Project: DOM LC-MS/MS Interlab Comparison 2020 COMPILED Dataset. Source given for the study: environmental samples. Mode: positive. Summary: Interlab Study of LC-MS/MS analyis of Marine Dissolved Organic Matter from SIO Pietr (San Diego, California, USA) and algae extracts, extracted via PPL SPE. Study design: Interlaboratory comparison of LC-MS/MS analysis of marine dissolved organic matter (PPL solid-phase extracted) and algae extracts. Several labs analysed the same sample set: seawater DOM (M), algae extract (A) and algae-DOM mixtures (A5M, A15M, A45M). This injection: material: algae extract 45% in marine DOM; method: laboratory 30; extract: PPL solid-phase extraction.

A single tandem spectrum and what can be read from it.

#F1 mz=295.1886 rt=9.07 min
[149.023, 100%] <C8H5O3+>;[57.070, 72%] <C4H9+>;[167.069, 51%] <C9H11O3+>;[221.152, 46%] <C14H21O2+ (C3H6O2 lost)>;[107.048, 45%] <C7H7O+>;[263.163, 42%] <C16H23O3+ (CH4O lost)>;[95.085, 42%] <C7H11+>;[81.069, 40%] <C6H9+>;[277.215, 39%];[165.127, 36%] <C11H17O+>;[107.085, 35%] <C8H11+>;[109.064, 35%] <C7H9O+>;[125.095, 33%] <C8H13O+>;[109.101, 33%] <C8H13+>
Ion formula C17H27O4+; adduct and structure open. Confidence 1.00.
